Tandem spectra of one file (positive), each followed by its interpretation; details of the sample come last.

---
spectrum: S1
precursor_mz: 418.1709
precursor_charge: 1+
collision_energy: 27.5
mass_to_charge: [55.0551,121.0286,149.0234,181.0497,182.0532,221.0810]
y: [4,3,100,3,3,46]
annotation: ["C4H7+",null,"C8H5O3+",null,null,"C12H13O4+ loss of C6H15NO6"]
-> Likely formula C18H24O10 ([M+NH4]+, ion C18H28NO10+). Confidence 0.97.

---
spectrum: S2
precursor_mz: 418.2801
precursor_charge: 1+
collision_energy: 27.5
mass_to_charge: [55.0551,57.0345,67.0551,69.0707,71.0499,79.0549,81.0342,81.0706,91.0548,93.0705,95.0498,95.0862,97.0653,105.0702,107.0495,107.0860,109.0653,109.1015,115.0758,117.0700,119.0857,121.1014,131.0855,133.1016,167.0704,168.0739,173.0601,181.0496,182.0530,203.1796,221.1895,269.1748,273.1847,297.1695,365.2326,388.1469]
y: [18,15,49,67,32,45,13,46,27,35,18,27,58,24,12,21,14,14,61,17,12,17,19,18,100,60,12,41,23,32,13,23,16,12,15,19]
annotation: ["C4H7+","C3H5O+","C5H7+","C5H9+","C4H7O+","C6H7+","C5H5O+","C6H9+","C7H7+","C7H9+","C6H7O+","C7H11+","C6H9O+","C8H9+","C7H7O+","C8H11+","C7H9O+","C8H13+","C6H11O2+","C9H9+","C9H11+","C9H13+","C10H11+","C10H13+","C9H11O3+",null,"C11H9O2+","C9H9O4+",null,"C15H23+",null,"C15H25O4+ loss of C6H15NO3","C18H25O2+ loss of C3H15NO5",null,"C21H33O5+ loss of 2 H2O + NH3",null]
-> Likely formula C21H36O7 ([M+NH4]+, ion C21H40NO7+). Confidence 0.96.

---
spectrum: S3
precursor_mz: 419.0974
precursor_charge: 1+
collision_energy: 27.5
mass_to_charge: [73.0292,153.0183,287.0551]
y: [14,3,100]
annotation: ["C3H5O2+","C7H5O4+","C15H11O6+ loss of C5H8O4"]
-> [M+H]+, C20H18O10, O=c1c(OC2OCC(O)C(O)C2O)c(-c2ccc(O)cc2)oc2cc(O)cc(O)c12, Kaempferol-3-O-arabinoside [level 2] No standard was run, so an isomer is possible.

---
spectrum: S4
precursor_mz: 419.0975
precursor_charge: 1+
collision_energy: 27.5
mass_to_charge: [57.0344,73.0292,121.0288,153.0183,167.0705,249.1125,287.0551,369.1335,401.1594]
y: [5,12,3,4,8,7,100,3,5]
annotation: ["C3H5O+","C3H5O2+",null,"C7H5O4+","C9H11O3+",null,"C15H11O6+ loss of C5H8O4",null,null]
-> The ion is C20H19O10+. Confidence 1.00.

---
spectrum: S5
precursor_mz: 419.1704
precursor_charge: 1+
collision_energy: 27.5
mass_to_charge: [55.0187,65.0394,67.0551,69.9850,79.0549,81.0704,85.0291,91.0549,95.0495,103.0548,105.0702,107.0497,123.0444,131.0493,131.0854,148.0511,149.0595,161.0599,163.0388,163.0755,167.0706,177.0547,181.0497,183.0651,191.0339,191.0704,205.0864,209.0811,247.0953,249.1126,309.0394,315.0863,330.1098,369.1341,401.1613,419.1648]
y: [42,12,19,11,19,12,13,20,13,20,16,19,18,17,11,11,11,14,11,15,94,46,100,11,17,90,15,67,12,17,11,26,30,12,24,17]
annotation: ["C3H3O+","C5H5+","C5H7+",null,"C6H7+","C6H9+","C4H5O2+","C7H7+","C6H7O+","C8H7+","C8H9+","C7H7O+","C7H7O2+","C9H7O+","C10H11+",null,"C9H9O2+","C10H9O2+","C9H7O3+","C10H11O2+","C9H11O3+","C10H9O3+","C9H9O4+","C9H11O4+","C10H7O4+","C11H11O3+","C12H13O3+","C11H13O4+",null,"C14H17O4+ loss of C8H10O4",null,"C17H15O6+ loss of C5H12O2","C18H18O6+•","C21H21O6+ loss of CH6O2","C22H25O7+ loss of H2O",null]
-> The ion is C22H27O8+. Confidence 1.00.
Ranked candidates: syringaresinol, COc1cc(C2OCC3C(c4cc(OC)c(O)c(OC)c4)OCC23)cc(OC)c1O as [M+H]+: 13%; COc1cc(C(O)C(CO)Oc2c(OC)cc(C=CCO)cc2OC)cc(OC)c1O as [M+H-H2O]+: 4%; COc1cc(C2OC(c3cc(OC)c(O)c(OC)c3)C(CO)C2CO)cc(OC)c1O as [M+H-H2O]+: 4%; none of these: 79%

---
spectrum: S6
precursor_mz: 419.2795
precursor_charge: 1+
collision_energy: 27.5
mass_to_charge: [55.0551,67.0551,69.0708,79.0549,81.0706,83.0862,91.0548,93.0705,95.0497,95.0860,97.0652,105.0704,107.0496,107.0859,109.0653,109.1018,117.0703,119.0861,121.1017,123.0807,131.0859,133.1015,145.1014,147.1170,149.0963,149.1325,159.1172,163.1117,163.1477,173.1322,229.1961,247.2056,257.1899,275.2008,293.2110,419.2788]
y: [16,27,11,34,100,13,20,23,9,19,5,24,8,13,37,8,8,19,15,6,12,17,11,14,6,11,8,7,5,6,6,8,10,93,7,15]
annotation: ["C4H7+","C5H7+","C5H9+","C6H7+","C6H9+","C6H11+","C7H7+","C7H9+","C6H7O+","C7H11+","C6H9O+","C8H9+","C7H7O+","C8H11+","C7H9O+","C8H13+","C9H9+","C9H11+","C9H13+","C8H11O+","C10H11+","C10H13+","C11H13+","C11H15+","C10H13O+","C11H17+","C12H15+","C11H15O+","C12H19+","C13H17+","C17H25+ loss of C8H14O5","C17H27O+ loss of C8H12O4","C18H25O+ loss of C7H14O4","C18H27O2+ loss of C7H12O3","C18H29O3+ loss of C7H10O2","precursor"]
-> The ion is C25H39O5+. Confidence 0.99.

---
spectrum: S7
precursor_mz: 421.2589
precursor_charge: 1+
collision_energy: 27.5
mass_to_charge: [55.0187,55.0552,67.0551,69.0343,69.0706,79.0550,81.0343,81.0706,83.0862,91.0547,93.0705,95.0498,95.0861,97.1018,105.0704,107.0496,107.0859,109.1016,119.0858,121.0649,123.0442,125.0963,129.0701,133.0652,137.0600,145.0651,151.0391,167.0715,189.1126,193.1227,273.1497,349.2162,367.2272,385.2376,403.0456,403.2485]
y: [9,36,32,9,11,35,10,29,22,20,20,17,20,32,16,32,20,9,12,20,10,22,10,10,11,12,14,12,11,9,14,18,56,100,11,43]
annotation: ["C3H3O+","C4H7+","C5H7+","C4H5O+","C5H9+","C6H7+","C5H5O+","C6H9+","C6H11+","C7H7+","C7H9+","C6H7O+","C7H11+","C7H13+","C8H9+","C7H7O+","C8H11+","C8H13+","C9H11+","C8H9O+","C7H7O2+","C8H13O+","C10H9+","C9H9O+","C8H9O2+","C10H9O+","C8H7O3+","C9H11O3+","C9H17O4+","C12H17O2+","C17H21O3+ loss of C7H16O3","C24H29O2+ loss of H8O4","C24H31O3+ loss of 3 H2O","C24H33O4+ loss of 2 H2O",null,"C24H35O5+ loss of H2O"]
-> The ion is C24H37O6+. Confidence 0.99.

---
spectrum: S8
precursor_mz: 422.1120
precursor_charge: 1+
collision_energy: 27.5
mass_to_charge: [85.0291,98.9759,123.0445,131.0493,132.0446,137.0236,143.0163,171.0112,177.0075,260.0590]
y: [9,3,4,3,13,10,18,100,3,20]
annotation: ["C4H5O2+",null,"C7H7O2+",null,"C8H6NO+","C7H5O3+","C6H7O2S+","C7H7O3S+",null,"C10H14NO5S+ loss of C6H10O5"]
-> Likely formula C16H23NO10S ([M+H]+, ion C16H24NO10S+). Confidence 0.93.

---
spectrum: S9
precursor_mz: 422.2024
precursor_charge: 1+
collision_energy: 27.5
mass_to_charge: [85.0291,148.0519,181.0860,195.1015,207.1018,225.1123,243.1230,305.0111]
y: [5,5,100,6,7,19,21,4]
annotation: ["C4H5O2+",null,"C10H13O3+","C11H15O3+","C12H15O3+","C12H17O4+ loss of C6H15NO6","C12H19O5+ loss of C6H13NO5",null]
-> Likely formula C18H28O10 ([M+NH4]+, ion C18H32NO10+). Confidence 0.97.

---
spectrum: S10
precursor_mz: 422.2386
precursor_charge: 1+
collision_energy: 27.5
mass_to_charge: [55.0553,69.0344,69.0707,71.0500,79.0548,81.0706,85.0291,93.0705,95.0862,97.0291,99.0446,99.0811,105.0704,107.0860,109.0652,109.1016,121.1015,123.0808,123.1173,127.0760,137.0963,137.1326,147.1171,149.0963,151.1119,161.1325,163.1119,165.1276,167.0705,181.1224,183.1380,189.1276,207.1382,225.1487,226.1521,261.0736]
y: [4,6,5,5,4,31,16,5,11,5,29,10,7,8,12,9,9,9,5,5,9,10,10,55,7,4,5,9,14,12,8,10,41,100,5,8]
annotation: ["C4H7+","C4H5O+","C5H9+","C4H7O+","C6H7+","C6H9+","C4H5O2+","C7H9+","C7H11+","C5H5O2+","C5H7O2+","C6H11O+","C8H9+","C8H11+","C7H9O+","C8H13+","C9H13+","C8H11O+",null,null,"C9H13O+",null,"C11H15+","C10H13O+","C10H15O+",null,"C11H15O+","C11H17O+",null,null,null,"C13H17O+","C13H19O2+","C13H21O3+ loss of C6H15NO6",null,null]
-> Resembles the [M+NH4]+ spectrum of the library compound (CC(=O)CCC1=C(C)C(OC2OC(CO)C(O)C(O)C2O)C(O)CC1(C)C, m/z 406.2435); the precursor differs by +O. 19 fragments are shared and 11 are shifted. That gives C19H32O9 ([M+NH4]+). The link is tentative. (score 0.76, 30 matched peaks).

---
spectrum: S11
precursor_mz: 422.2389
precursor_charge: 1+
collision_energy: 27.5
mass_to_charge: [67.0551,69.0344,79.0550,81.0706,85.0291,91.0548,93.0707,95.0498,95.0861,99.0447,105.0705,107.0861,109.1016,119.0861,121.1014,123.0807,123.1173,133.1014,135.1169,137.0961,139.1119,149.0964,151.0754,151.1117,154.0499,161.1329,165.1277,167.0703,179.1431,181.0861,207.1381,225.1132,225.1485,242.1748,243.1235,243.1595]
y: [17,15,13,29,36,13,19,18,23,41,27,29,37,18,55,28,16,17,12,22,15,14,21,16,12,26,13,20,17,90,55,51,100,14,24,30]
annotation: ["C5H7+","C4H5O+","C6H7+","C6H9+","C4H5O2+","C7H7+","C7H9+","C6H7O+","C7H11+","C5H7O2+","C8H9+","C8H11+","C8H13+","C9H11+","C9H13+","C8H11O+","C9H15+","C10H13+","C10H15+","C9H13O+","C9H15O+","C10H13O+","C9H11O2+","C10H15O+","C7H8NO3+","C12H17+","C11H17O+","C9H11O3+","C12H19O+","C10H13O3+","C13H19O2+","C12H17O4+ loss of C7H19NO5","C13H21O3+ loss of C6H15NO6","C13H24NO3+ loss of C6H12O6","C12H19O5+ loss of C7H17NO4","C13H23O4+ loss of C6H13NO5"]
-> Likely formula C19H32O9 ([M+NH4]+, ion C19H36NO9+). Confidence 0.94.

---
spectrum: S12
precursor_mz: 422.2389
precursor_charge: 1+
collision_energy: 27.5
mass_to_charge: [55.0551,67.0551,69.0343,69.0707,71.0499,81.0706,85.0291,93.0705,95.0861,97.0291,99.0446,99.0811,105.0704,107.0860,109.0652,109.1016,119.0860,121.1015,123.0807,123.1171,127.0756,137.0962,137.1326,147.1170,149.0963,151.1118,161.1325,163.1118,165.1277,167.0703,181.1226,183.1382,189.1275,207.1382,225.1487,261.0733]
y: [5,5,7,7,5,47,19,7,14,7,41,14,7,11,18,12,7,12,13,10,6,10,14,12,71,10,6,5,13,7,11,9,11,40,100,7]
annotation: ["C4H7+","C5H7+","C4H5O+","C5H9+","C4H7O+","C6H9+","C4H5O2+","C7H9+","C7H11+","C5H5O2+","C5H7O2+","C6H11O+","C8H9+","C8H11+","C7H9O+","C8H13+","C9H11+","C9H13+","C8H11O+",null,null,"C9H13O+",null,"C11H15+","C10H13O+","C10H15O+",null,"C11H15O+","C11H17O+",null,null,null,"C13H17O+","C13H19O2+","C13H21O3+ loss of C6H15NO6",null]
-> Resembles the [M+NH4]+ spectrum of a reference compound (CC(=O)CCC1=C(C)C(OC2OC(CO)C(O)C(O)C2O)C(O)CC1(C)C, m/z 406.2435); the precursor differs by +O. 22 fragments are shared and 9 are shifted. Ion C19H36NO9+, neutral C19H32O9. The formula is firmer than the structure. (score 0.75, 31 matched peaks).

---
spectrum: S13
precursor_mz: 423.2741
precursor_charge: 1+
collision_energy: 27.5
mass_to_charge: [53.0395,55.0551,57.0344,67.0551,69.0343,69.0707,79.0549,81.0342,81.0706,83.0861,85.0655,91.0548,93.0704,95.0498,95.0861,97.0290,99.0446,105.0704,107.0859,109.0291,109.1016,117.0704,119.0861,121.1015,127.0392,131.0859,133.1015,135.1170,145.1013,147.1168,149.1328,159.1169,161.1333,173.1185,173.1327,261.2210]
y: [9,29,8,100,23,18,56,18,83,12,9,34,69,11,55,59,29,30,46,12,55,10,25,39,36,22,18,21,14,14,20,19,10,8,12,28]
annotation: ["C4H5+","C4H7+","C3H5O+","C5H7+","C4H5O+","C5H9+","C6H7+","C5H5O+","C6H9+","C6H11+","C5H9O+","C7H7+","C7H9+","C6H7O+","C7H11+","C5H5O2+","C5H7O2+","C8H9+","C8H11+","C6H5O2+","C8H13+","C9H9+","C9H11+","C9H13+","C6H7O3+","C10H11+","C10H13+","C10H15+","C11H13+","C11H15+","C11H17+","C12H15+","C12H17+","C9H17O3+","C13H17+","C18H29O+ loss of C6H10O5"]
-> The ion is C24H39O6+. Confidence 0.98.

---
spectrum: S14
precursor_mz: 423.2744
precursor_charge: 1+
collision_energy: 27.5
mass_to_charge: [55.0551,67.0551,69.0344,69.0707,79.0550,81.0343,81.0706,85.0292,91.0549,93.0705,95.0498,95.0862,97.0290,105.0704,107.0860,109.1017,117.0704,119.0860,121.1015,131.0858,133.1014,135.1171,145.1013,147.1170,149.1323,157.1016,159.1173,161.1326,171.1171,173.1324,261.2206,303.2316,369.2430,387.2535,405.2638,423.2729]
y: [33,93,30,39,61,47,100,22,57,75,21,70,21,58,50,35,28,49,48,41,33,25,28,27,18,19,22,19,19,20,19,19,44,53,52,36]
annotation: ["C4H7+","C5H7+","C4H5O+","C5H9+","C6H7+","C5H5O+","C6H9+","C4H5O2+","C7H7+","C7H9+","C6H7O+","C7H11+","C5H5O2+","C8H9+","C8H11+","C8H13+","C9H9+","C9H11+","C9H13+","C10H11+","C10H13+","C10H15+","C11H13+","C11H15+","C11H17+","C12H13+","C12H15+","C12H17+","C13H15+","C13H17+",null,"C20H31O2+ loss of C4H8O4","C24H33O3+ loss of 3 H2O","C24H35O4+ loss of 2 H2O","C24H37O5+ loss of H2O","precursor"]
-> The ion is C24H39O6+. Confidence 0.99.

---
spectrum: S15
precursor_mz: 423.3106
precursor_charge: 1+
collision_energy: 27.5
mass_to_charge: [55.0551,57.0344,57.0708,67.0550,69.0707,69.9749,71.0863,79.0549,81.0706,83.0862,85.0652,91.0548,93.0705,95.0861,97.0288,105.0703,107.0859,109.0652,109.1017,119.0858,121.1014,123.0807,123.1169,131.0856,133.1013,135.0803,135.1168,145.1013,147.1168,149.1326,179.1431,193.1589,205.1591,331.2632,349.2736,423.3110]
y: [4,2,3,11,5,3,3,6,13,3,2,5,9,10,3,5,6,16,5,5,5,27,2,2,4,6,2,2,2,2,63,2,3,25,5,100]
annotation: ["C4H7+",null,"C4H9+","C5H7+","C5H9+",null,"C5H11+","C6H7+","C6H9+","C6H11+",null,"C7H7+","C7H9+","C7H11+","C5H5O2+","C8H9+","C8H11+","C7H9O+","C8H13+","C9H11+","C9H13+","C8H11O+",null,null,"C10H13+","C9H11O+",null,null,null,null,"C12H19O+",null,"C14H21O+","C22H35O2+ loss of C3H8O3","C22H37O3+ loss of C3H6O2","precursor"]
-> Likely formula C25H42O5 ([M+H]+, ion C25H43O5+). Confidence 0.83.
Ranked candidates for C25H42O5 [M+H]+: CCCCCc1oc(C=CCCCCCCCCC(=O)OCC(O)CO)c(C)c1C (in silico): 16%; none of these: 84%

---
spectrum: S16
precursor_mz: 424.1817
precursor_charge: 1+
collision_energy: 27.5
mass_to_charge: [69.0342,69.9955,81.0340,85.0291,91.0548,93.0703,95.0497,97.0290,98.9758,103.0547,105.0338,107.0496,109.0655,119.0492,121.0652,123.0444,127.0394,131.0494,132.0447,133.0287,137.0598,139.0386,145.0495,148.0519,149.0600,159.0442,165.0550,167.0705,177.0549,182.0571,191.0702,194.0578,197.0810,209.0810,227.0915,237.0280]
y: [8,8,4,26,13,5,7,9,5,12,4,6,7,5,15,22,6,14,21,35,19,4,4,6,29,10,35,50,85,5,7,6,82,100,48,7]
annotation: ["C4H5O+",null,"C5H5O+","C4H5O2+","C7H7+","C7H9+","C6H7O+","C5H5O2+",null,"C8H7+","C7H5O+","C7H7O+","C7H9O+","C8H7O+","C8H9O+","C7H7O2+","C6H7O3+","C9H7O+",null,"C8H5O2+","C8H9O2+","C7H7O3+","C6H9O4+",null,"C9H9O2+","C10H7O2+","C9H9O3+","C9H11O3+","C10H9O3+",null,"C11H11O3+",null,"C10H13O4+","C11H13O4+","C11H15O5+ loss of C6H15NO6",null]
-> The ion is C17H30NO11+. Confidence 1.00.

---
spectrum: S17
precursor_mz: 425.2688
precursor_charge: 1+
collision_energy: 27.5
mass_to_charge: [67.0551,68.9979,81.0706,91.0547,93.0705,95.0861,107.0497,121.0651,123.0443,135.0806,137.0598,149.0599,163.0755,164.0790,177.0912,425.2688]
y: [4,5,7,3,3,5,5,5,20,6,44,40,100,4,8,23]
annotation: ["C5H7+","C3HO2+","C6H9+",null,null,"C7H11+","C7H7O+","C8H9O+","C7H7O2+","C9H11O+","C8H9O2+","C9H9O2+","C10H11O2+",null,"C11H13O2+","precursor"]
-> Likely formula C27H36O4 ([M+H]+, ion C27H37O4+). Confidence 0.92.
Ranked candidates for C27H36O4 [M+H]+: Cc1c(O)cc(CCCCCCCC=CCC=CCCc2cc(O)cc(O)c2)cc1O (in silico): 12%; Oc1cc(O)cc(CCCC=CCC=CCCCCCCCc2cc(O)cc(O)c2)c1 (in silico): 5%; COc1cc(O)cc(CCCCCCC=CCC=CCCCc2cc(O)cc(O)c2)c1 (in silico): 3%; none of these: 80%

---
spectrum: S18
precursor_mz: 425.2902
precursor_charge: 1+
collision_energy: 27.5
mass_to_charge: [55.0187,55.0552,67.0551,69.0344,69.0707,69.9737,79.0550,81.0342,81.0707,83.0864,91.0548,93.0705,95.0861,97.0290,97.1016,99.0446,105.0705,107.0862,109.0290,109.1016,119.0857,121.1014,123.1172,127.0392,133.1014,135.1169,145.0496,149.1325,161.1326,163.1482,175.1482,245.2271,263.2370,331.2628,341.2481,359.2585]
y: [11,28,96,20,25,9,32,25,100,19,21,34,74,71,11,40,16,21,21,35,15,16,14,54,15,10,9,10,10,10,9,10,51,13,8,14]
annotation: ["C3H3O+","C4H7+","C5H7+","C4H5O+","C5H9+",null,"C6H7+","C5H5O+","C6H9+","C6H11+","C7H7+","C7H9+","C7H11+","C5H5O2+","C7H13+","C5H7O2+","C8H9+","C8H11+","C6H5O2+","C8H13+","C9H11+","C9H13+","C9H15+","C6H7O3+","C10H13+","C10H15+","C6H9O4+","C11H17+","C12H17+","C12H19+","C13H19+","C18H29+ loss of C6H12O6","C18H31O+ loss of C6H10O5","C22H35O2+ loss of C2H6O4","C23H33O2+ loss of CH8O4","C23H35O3+ loss of CH6O3"]
-> The ion is C24H41O6+. Confidence 1.00.

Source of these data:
Study organism: Macadamia ternifolia
Mass spectrometer: Q Exactive
Dataset: Reference metabolome of Macadamia ternifolia, several tissues, redundant spectra removed
